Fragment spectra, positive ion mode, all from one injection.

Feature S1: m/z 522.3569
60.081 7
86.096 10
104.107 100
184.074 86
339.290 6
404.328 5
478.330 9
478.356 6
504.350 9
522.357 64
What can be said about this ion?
lysophosphatidylcholine; LPC 18:1; C26H52NO7P; [M+H]+. Elutes at 17.8 min.
Peaks:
522.357 = C26H53NO7P+ precursor
478.330 = C24H49NO6P+ (C2H4O lost)
404.328 = C22H47NO3P+
339.290 = C21H39O3+
184.074 = C5H15NO4P+
104.107 = C5H14NO+
86.096 = C5H12N+
60.081 = C3H10N+

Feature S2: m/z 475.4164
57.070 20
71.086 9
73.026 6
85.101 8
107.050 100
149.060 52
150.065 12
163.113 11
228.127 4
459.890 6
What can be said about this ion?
C31H55O3+; most likely C31H54O3 as [M+H]+. No structure assigned. Likely class: Fatty Acyls. Confidence 0.92. Elutes at 17.8 min.
Peaks:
163.113 = C11H15O+
149.060 = C9H9O2+
107.050 = C7H7O+
85.101 = C6H13+
71.086 = C5H11+
57.070 = C4H9+
Candidates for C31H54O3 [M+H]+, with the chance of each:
octadecyl 3-(3-tert-butyl-4-hydroxyphenyl)propanoate, CCCCCCCCCCCCCCCCCCOC(=O)CCc1ccc(O)c(C(C)(C)C)c1: 48%
not listed: 52%

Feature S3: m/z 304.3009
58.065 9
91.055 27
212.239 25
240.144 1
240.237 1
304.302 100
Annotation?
[M]+ of C21H38N: Benzododecinium, CCCCCCCCCCCC[N+](C)(C)Cc1ccccc1, or an isomer much like it. Likely class: Benzene and substituted derivatives. Confidence 0.95. Elutes at 14.4 min.
Peaks:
304.302 = C21H38N+ precursor
212.239 = C14H30N+ (C7H8 lost)
91.055 = C7H7+
58.065 = C3H8N+
Candidates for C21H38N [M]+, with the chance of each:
Benzododecinium, CCCCCCCCCCCC[N+](C)(C)Cc1ccccc1: 95%
not listed: 5%

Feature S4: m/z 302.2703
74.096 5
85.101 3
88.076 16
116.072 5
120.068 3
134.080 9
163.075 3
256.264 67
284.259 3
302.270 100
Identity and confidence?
C17H36NO3+; most likely C17H35NO3 as [M+H]+. No structure assigned. Likely class: Carboxylic acids and derivatives. Confidence 0.96. Elutes at 15.0 min.
Peaks:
302.270 = C17H36NO3+ precursor
284.259 = C17H34NO2+ (H2O lost)
256.264 = C16H34NO+ (CH2O2 lost)
116.072 = C5H10NO2+
88.076 = C4H10NO+
85.101 = C6H13+
74.096 = C4H12N+

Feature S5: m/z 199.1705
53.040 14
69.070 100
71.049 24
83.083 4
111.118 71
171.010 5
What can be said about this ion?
Composition C12H23O2+; not identified further. Confidence 1.00. Elutes at 16.4 min.
Peaks:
111.118 = C8H15+ (C4H8O2 lost)
71.049 = C4H7O+
69.070 = C5H9+
Candidates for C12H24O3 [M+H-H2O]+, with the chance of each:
CC(C)C(=O)OCC(C)(C)C(O)C(C)C: 16%
not listed: 84%

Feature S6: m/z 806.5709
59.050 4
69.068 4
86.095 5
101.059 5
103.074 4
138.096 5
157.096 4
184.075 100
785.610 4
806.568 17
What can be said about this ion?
Level 3: PC 38:6 | C46H80NO8P | [M+H]+. Sum composition; the individual chains are not resolved. Elutes at 15.3 min.

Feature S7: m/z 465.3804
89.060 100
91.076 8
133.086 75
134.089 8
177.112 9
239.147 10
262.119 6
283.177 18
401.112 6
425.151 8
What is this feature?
Composition C25H53O7+; not identified further. This ion alone may not settle the call. Confidence 0.91. Elutes at 17.7 min.
Peaks:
91.076 = C4H11O2+

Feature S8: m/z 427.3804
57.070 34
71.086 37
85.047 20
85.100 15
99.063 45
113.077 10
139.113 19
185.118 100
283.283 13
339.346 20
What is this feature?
C26H51O4+; most likely C26H50O4 as [M+H]+. No structure assigned. Likely class: Fatty Acyls. Confidence 0.91. Elutes at 17.1 min.
Peaks:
185.118 = C10H17O3+
71.086 = C5H11+
57.070 = C4H9+

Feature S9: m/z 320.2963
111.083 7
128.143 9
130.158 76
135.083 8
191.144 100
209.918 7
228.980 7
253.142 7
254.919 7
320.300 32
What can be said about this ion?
Composition C21H38NO+; not identified further. Confidence 0.95. Elutes at 14.2 min.
Peaks:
191.144 = C13H19O+
128.143 = C8H18N+

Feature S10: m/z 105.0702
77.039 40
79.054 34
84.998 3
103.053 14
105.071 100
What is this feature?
Composition C8H9+; not identified further. Confidence 1.00. Elutes at 13.4 min.
Peaks:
105.071 = C8H9+ precursor
79.054 = C6H7+ (C2H2 lost)
77.039 = C6H5+ (C2H4 lost)

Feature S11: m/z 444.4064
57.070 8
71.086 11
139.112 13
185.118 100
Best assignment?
C26H54NO4+; most likely C26H50O4 as [M+NH4]+. No structure assigned. Likely class: Fatty Acyls. Confidence 0.94. Elutes at 17.2 min.
Peaks:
185.118 = C10H17O3+
139.112 = C9H15O+
71.086 = C5H11+
57.070 = C4H9+
Candidates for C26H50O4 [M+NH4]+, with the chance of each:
bis (2ethylhexyl) sebacate, CCCCC(CC)COC(=O)CCCCCCCCC(=O)OCC(CC)CCCC: 10%
bis(2,2,4-trimethylpentyl) decanedioate, CC(C)CC(C)(C)COC(=O)CCCCCCCCC(=O)OCC(C)(C)CC(C)C: 3%
not listed: 87%

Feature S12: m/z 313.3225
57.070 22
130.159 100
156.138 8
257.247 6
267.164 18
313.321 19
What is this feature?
C19H41N2O+; most likely C19H40N2O as [M+H]+. No structure assigned. Likely class: Organic carbonic acids and derivatives. Confidence 0.96. Elutes at 17.8 min.
Peaks:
313.321 = C19H41N2O+ precursor
156.138 = C9H18NO+
130.159 = C8H20N+
57.070 = C4H9+
Candidates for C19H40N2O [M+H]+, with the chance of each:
1,1-dibutyl-3-decylurea, CCCCCCCCCCNC(=O)N(CCCC)CCCC: 28%
not listed: 72%

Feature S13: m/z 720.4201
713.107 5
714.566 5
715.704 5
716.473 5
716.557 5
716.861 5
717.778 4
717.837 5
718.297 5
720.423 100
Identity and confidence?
Unassigned. Elutes at 13.5 min.

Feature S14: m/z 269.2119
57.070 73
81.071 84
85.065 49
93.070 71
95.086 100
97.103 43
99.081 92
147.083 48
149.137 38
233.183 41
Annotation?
Composition C16H29O3+; not identified further. Confidence 0.96. Elutes at 15.1 min.
Peaks:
99.081 = C6H11O+
95.086 = C7H11+
93.070 = C7H9+
85.065 = C5H9O+
81.071 = C6H9+
57.070 = C4H9+

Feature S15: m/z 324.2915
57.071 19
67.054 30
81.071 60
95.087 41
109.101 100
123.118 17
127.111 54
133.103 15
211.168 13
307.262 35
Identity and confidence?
Composition C20H38NO2+; not identified further. Confidence 0.99. Elutes at 16.8 min.
Peaks:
123.118 = C9H15+
109.101 = C8H13+
81.071 = C6H9+
67.054 = C5H7+
57.071 = C4H9+

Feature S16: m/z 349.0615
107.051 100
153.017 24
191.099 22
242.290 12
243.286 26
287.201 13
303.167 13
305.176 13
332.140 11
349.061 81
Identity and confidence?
Unknown. Elutes at 15.1 min.

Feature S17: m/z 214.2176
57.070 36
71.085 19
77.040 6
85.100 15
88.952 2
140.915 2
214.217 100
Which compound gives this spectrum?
Composition C13H28NO+; not identified further. Confidence 1.00. Elutes at 16.8 min.
Peaks:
214.217 = C13H28NO+ precursor
71.085 = C5H11+
57.070 = C4H9+

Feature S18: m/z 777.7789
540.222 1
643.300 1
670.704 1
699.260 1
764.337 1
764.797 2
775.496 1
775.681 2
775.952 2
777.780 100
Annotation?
No confident match or formula. Elutes at 13.1 min.

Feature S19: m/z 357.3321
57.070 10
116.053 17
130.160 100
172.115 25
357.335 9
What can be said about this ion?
C21H45N2S+; most likely C21H44N2S as [M+H]+. No structure assigned. Likely class: Thioureas. Confidence 0.96. Elutes at 17.5 min.
Peaks:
172.115 = C9H18NS+
130.160 = C8H20N+
116.053 = C5H10NS+
57.070 = C4H9+
Candidates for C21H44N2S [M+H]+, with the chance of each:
CCCCCCCCCCCCNC(=S)N(CCCC)CCCC (in silico): 22%
not listed: 78%

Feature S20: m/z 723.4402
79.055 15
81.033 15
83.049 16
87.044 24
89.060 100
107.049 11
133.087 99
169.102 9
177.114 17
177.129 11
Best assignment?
[M+H]+ of C32H66O17: HO-PEG16-OH, OCCOCCOCCOCCOCCOCCOCCOCCOCCOCCOCCOCCOCCOCCOCCOCCO. Likely class: Organooxygen compounds. Confidence 1.00. Elutes at 10.1 min.
Peaks:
177.129 = C12H17O+
169.102 = C13H13+
133.087 = C6H13O3+ from *CCOCCOCCO
107.049 = C7H7O+
89.060 = C4H9O2+ from *CCOCCO
87.044 = C4H7O2+
83.049 = C5H7O+
81.033 = C5H5O+
79.055 = C6H7+
Candidates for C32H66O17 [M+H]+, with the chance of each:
HO-PEG16-OH, OCCOCCOCCOCCOCCOCCOCCOCCOCCOCCOCCOCCOCCOCCOCCOCCO: 100%
not listed: 0%

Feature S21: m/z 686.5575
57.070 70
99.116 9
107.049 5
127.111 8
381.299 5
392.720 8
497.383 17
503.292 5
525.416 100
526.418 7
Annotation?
C39H76NO8+; most likely C39H72O8 as [M+NH4]+. No structure assigned. Confidence 0.95. Elutes at 17.8 min.
Peaks:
525.416 = C31H57O6+
497.383 = C29H53O6+
381.299 = C23H41O4+
107.049 = C7H7O+
99.116 = C7H15+
57.070 = C4H9+
Candidates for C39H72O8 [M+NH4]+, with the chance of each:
CCCCCCCCCC(=O)OCC(COC(=O)C(CC)CCCC)(COC(=O)C(CC)CCCC)COC(=O)C(CC)CCCC (in silico): 13%
not listed: 87%

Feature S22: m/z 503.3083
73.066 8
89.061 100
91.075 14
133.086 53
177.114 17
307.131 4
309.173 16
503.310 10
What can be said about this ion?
[M+H]+ of C22H46O12: undecaethylene glycol, OCCOCCOCCOCCOCCOCCOCCOCCOCCOCCOCCO, or an isomer much like it. Likely class: Organooxygen compounds. Confidence 0.91. Elutes at 11.5 min.
Peaks:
503.310 = C22H47O12+ precursor
133.086 = C6H13O3+
91.075 = C4H11O2+
89.061 = C4H9O2+
73.066 = C4H9O+
Candidates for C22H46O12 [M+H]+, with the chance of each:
undecaethylene glycol, OCCOCCOCCOCCOCCOCCOCCOCCOCCOCCOCCO: 46%
not listed: 54%

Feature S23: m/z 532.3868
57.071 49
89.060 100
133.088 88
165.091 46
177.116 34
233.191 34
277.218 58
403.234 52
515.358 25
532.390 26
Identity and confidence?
Composition C28H54NO8+; not identified further. Likely class: Benzene and substituted derivatives. Confidence 1.00. Elutes at 16.6 min.
Peaks:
532.390 = C28H54NO8+ precursor
515.358 = C28H51O8+ (NH3 lost)
403.234 = C20H35O8+
277.218 = C18H29O2+
233.191 = C16H25O+
177.116 = C11H15NO+•
165.091 = C10H13O2+
57.071 = C4H9+

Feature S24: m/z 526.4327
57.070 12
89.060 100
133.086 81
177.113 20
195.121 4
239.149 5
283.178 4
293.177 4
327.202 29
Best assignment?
C27H60NO8+; most likely C27H56O8 as [M+NH4]+. No structure assigned. Likely class: Organooxygen compounds. Confidence 0.97. Elutes at 17.7 min.
Peaks:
327.202 = C14H31O8+
239.149 = C10H23O6+
57.070 = C4H9+
Candidates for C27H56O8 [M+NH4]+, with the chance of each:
CCCCCCCCCCCCCOCCOCCOCCOCCOCCOCCOCCO: 19%
CCCCCCCCCCCC(C)OCCOCCOCCOCCOCCOCCOCCO (in silico): 10%
not listed: 71%

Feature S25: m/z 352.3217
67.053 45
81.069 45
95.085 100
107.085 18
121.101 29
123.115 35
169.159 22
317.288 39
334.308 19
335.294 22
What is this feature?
Composition C22H42NO2+; not identified further. Confidence 0.96. Elutes at 15.9 min.
Peaks:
335.294 = C22H39O2+ (NH3 lost)
169.159 = C11H21O+
121.101 = C9H13+
107.085 = C8H11+
95.085 = C7H11+
81.069 = C6H9+

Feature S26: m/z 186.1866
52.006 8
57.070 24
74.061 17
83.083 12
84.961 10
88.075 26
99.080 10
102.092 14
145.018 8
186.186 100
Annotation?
C11H24NO+; most likely C11H23NO as [M+H]+. No structure assigned. Confidence 0.94. Elutes at 15.2 min.
Peaks:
186.186 = C11H24NO+ precursor
102.092 = C5H12NO+ (C6H12 lost)
99.080 = C6H11O+ (C5H13N lost)
88.075 = C4H10NO+ (C7H14 lost)
74.061 = C3H8NO+
57.070 = C4H9+
Candidates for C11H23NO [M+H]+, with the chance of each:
undecanamide, CCCCCCCCCCC(N)=O: 30%
not listed: 70%

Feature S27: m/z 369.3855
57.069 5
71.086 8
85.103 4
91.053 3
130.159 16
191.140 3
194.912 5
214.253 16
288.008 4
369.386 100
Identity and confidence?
Composition C23H49N2O+; not identified further. Confidence 0.94. Elutes at 14.5 min.
Peaks:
369.386 = C23H49N2O+ precursor
214.253 = C14H32N+
130.159 = C8H20N+
71.086 = C5H11+
57.069 = C4H9+

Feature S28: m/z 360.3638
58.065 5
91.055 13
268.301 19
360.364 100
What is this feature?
[M]+ of C25H46N: Cetalkonium, CCCCCCCCCCCCCCCC[N+](C)(C)Cc1ccccc1, or an isomer much like it. Likely class: Benzene and substituted derivatives. Confidence 0.97. Elutes at 16.1 min.
Peaks:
360.364 = C25H46N+ precursor
268.301 = C18H38N+ (C7H8 lost)
91.055 = C7H7+
58.065 = C3H8N+
Candidates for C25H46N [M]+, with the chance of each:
Cetalkonium, CCCCCCCCCCCCCCCC[N+](C)(C)Cc1ccccc1: 97%
not listed: 3%

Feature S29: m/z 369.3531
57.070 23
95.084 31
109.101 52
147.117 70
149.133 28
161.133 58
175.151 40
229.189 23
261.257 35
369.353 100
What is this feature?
Composition C27H45+; not identified further. Confidence 1.00. Elutes at 17.2 min.
Peaks:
369.353 = C27H45+ precursor
261.257 = C19H33+
161.133 = C12H17+
149.133 = C11H17+
147.117 = C11H15+
109.101 = C8H13+
57.070 = C4H9+
Candidates, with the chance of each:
Cholesterol, CC(C)CCCC(C)C1CCC2C3CC=C4CC(O)CCC4(C)C3CCC12C as [M+H-H2O]+: 22%
5alpha-cholest-7-en-3beta-ol, CC(C)CCCC(C)C1CCC2C3=CCC4CC(O)CCC4(C)C3CCC21C as [M+H-H2O]+: 14%
CC(C)=CCCC(C)C1CCC2C3CC=C4CCCCC4(C)C3CCC12C as [M+H]+: 9%
CC(C)CCCC(C)C1CCC2C3C(CCC12C)C1(C)CCC(O)CC12CC32 as [M+H-H2O]+: 4%
not listed: 51%

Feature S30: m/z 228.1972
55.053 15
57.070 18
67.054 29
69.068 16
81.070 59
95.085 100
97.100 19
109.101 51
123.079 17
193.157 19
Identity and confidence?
Composition C13H26NO2+; not identified further. Confidence 1.00. Elutes at 14.8 min.
Peaks:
109.101 = C8H13+
95.085 = C7H11+
81.070 = C6H9+
67.054 = C5H7+
57.070 = C4H9+

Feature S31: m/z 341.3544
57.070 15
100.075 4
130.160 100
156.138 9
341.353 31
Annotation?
C21H45N2O+; most likely C21H44N2O as [M+H]+. No structure assigned. Likely class: Organic carbonic acids and derivatives. Confidence 0.99. Elutes at 17.3 min.
Peaks:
341.353 = C21H45N2O+ precursor
156.138 = C9H18NO+
130.160 = C8H20N+
57.070 = C4H9+
Candidates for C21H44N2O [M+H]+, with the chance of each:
1,1-dibutyl-3-dodecylurea, CCCCCCCCCCCCNC(=O)N(CCCC)CCCC: 48%
not listed: 52%

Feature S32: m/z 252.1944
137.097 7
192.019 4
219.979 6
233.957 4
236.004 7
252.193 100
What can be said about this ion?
Unknown. Elutes at 13.5 min.

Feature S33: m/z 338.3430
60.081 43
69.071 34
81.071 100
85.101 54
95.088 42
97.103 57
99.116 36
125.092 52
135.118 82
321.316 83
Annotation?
Composition C22H44NO+; not identified further. Confidence 0.99. Elutes at 16.9 min.
Peaks:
321.316 = C22H41O+ (NH3 lost)
135.118 = C10H15+
99.116 = C7H15+
85.101 = C6H13+
81.071 = C6H9+
60.081 = C3H10N+

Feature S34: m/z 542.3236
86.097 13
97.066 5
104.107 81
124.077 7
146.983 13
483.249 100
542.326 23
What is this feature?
C26H50NNaO7P+; most likely C26H50NO7P as [M+Na]+. No structure assigned. Likely class: Glycerophospholipids. Confidence 0.98. Elutes at 17.3 min.
Peaks:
542.326 = C26H50NNaO7P+ precursor
483.249 = C23H41NaO7P+ (C3H9N lost)
146.983 = C2H5NaO4P+
124.077 = C7H10NO+
104.107 = C5H14NO+
97.066 = C6H9O+
86.097 = C5H12N+

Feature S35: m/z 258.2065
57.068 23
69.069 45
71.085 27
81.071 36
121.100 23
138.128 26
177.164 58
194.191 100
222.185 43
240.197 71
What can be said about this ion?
C14H28NO3+; most likely C14H27NO3 as [M+H]+. No structure assigned. Likely class: Fatty Acyls. Confidence 0.92. Elutes at 14.0 min.
Peaks:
240.197 = C14H26NO2+ (H2O lost)
222.185 = C14H24NO+ (2 H2O lost)
194.191 = C13H24N+ (CH2O2 + H2O lost)
177.164 = C13H21+ (CH7NO3 lost)
138.128 = C9H16N+
81.071 = C6H9+
71.085 = C5H11+
Candidates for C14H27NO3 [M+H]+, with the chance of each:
14-amino-14-oxotetradecanoic acid, NC(=O)CCCCCCCCCCCCC(=O)O (in silico): 12%
14-amino-7-oxotetradecanoic acid, NCCCCCCCC(=O)CCCCCC(=O)O: 6%
not listed: 82%

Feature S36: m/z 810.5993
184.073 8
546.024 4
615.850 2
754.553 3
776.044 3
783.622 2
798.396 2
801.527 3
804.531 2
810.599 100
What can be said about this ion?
PC 38:4, C46H84NO8P, [M+H]+; phosphatidylcholine by its class-specific fragments. Sum composition; the individual chains are not resolved. Elutes at 16.1 min.
Peaks:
810.599 = C46H85NO8P+ precursor
184.073 = C5H15NO4P+

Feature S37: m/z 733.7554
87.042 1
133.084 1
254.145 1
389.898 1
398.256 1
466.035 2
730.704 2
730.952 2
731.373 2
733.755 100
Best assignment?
Unknown. Elutes at 13.1 min.

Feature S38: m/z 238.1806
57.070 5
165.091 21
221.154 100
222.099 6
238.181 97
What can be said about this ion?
Composition C14H24NO2+; not identified further. Confidence 0.99. Elutes at 14.8 min.
Peaks:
238.181 = C14H24NO2+ precursor
221.154 = C14H21O2+ (NH3 lost)
165.091 = C10H13O2+ (C4H11N lost)
57.070 = C4H9+

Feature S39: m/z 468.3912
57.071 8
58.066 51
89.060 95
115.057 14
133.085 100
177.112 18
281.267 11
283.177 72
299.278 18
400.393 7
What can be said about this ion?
Composition C24H54NO7+; not identified further. Likely class: Organooxygen compounds. Confidence 0.95. Elutes at 17.3 min.
Peaks:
283.177 = C12H27O7+

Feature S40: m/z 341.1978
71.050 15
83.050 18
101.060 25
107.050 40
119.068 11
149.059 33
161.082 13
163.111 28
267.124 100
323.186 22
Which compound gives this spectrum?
C18H29O6+; most likely C18H28O6 as [M+H]+. No structure assigned. Likely class: Benzene and substituted derivatives. Confidence 0.97. Elutes at 14.5 min.
Peaks:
323.186 = C18H27O5+ (H2O lost)
267.124 = C14H19O5+ (C4H10O lost)
163.111 = C11H15O+
107.050 = C7H7O+
101.060 = C5H9O2+
83.050 = C5H7O+
71.050 = C4H7O+
Candidates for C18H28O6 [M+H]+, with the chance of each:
CC(C)(C)c1cc(CCC(=O)OCC(CO)(CO)CO)ccc1O (in silico): 21%
not listed: 79%

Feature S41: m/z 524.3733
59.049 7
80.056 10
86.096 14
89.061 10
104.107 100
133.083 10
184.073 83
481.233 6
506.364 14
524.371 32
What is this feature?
[M+H]+ of LPC 18:0, C26H54NO7P (rule-based lipid annotation). Elutes at 17.0 min.
Peaks:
524.371 = C26H55NO7P+ precursor
506.364 = C26H53NO6P+ (H2O lost)
184.073 = C5H15NO4P+
104.107 = C5H14NO+
86.096 = C5H12N+
59.049 = C3H7O+

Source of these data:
Organism: Mus musculus
Acquired on: 6545 Q-TOF LC/MS
Preparation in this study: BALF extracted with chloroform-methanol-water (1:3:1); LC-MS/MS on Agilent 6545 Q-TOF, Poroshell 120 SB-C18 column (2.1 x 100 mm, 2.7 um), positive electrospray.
Latitude and longitude as deposited: 40.00 N, 83.02 W
Treatment: untreated control
Material: bronchoalveolar lavage fluid
Health: healthy
Extract: chloroform-methanol-water (1:3:1)
Title: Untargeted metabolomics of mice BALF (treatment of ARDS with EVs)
